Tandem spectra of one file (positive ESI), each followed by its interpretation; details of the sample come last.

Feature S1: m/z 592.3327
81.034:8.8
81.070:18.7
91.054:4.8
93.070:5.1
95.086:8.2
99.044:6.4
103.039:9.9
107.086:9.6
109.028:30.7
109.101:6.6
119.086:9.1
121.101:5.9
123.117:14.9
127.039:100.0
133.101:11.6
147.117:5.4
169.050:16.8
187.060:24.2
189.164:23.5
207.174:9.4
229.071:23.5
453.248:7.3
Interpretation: Ion C28H50NO12+, likely [M+NH4]+ of C28H46O12; structure open. Eluted at 9.8 min.
Assigned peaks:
81.034: C5H5O+
81.070: C6H9+
91.054: C7H7+
93.070: C7H9+
95.086: C7H11+
99.044: C5H7O2+
103.039: C4H7O3+
107.086: C8H11+
109.028: C6H5O2+
109.101: C8H13+
119.086: C9H11+
121.101: C9H13+
123.117: C9H15+
127.039: C6H7O3+
133.101: C10H13+
147.117: C11H15+
169.050: C8H9O4+
187.060: C8H11O5+
189.164: C14H21+
207.174: C14H23O+
229.071: C10H13O6+

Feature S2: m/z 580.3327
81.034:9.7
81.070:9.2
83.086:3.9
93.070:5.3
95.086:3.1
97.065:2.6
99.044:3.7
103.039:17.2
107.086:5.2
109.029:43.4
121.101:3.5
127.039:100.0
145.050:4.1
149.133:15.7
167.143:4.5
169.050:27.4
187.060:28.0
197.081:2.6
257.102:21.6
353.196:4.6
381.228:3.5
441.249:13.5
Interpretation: Ion C27H50NO12+, likely [M+NH4]+ of C27H46O12; structure open. Likely class: Saccharolipids. Eluted at 9.6 min.
Assigned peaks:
81.034: C5H5O+
81.070: C6H9+
93.070: C7H9+
103.039: C4H7O3+
107.086: C8H11+
109.029: C6H5O2+
127.039: C6H7O3+
145.050: C6H9O4+
149.133: C11H17+
167.143: C11H19O+
169.050: C8H9O4+
187.060: C8H11O5+
257.102: C12H17O6+

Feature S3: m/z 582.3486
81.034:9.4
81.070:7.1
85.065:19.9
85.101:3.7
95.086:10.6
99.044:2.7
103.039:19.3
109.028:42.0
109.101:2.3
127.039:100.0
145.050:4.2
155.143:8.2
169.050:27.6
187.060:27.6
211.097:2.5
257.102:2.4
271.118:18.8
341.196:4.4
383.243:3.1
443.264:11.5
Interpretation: Ion C27H52NO12+, likely [M+NH4]+ of C27H48O12; structure open. Eluted at 9.8 min.
Assigned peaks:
81.034: C5H5O+
81.070: C6H9+
85.065: C5H9O+
95.086: C7H11+
103.039: C4H7O3+
109.028: C6H5O2+
127.039: C6H7O3+
145.050: C6H9O4+
155.143: C10H19O+
169.050: C8H9O4+
187.060: C8H11O5+
271.118: C13H19O6+

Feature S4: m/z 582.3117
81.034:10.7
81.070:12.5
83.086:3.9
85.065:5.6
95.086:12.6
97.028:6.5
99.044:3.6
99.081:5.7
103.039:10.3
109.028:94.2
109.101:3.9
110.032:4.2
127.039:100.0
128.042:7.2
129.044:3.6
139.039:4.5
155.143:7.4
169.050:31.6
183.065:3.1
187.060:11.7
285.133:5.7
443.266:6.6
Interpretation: Ion C26H48NO13+, likely [M+NH4]+ of C26H44O13; structure open. Eluted at 9.8 min.
Assigned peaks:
81.034: C5H5O+
81.070: C6H9+
85.065: C5H9O+
95.086: C7H11+
97.028: C5H5O2+
99.081: C6H11O+
103.039: C4H7O3+
109.028: C6H5O2+
127.039: C6H7O3+
139.039: C7H7O3+
155.143: C10H19O+
169.050: C8H9O4+
187.060: C8H11O5+
285.133: C14H21O6+

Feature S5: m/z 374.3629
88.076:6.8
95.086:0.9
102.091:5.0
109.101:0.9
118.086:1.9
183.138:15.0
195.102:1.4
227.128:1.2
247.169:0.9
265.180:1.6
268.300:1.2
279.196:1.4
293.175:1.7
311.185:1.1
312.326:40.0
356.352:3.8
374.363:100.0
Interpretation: Ion formula probably C22H48NO3+. Eluted at 9.8 min.
Assigned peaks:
88.076: C4H10NO+
102.091: C5H12NO+
118.086: C5H12NO2+
183.138: C11H19O2+
312.326: C20H42NO+ (loss of C2H6O2)
356.352: C22H46NO2+ (loss of H2O)
374.363: C22H48NO3+ precursor

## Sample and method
Source given for the study: Ocean Environmental Samples
MS platform: Q Exactive
Study design: Environmental ocean samples from a plumes and blooms study were profiled by untargeted LC-MS on a Q Exactive. Domoic acid and related standards are included as reference compounds.
Run details: method: Q Exactive LC-MS
Study: 220420 PlumesBlooms EnvMetabOrbi
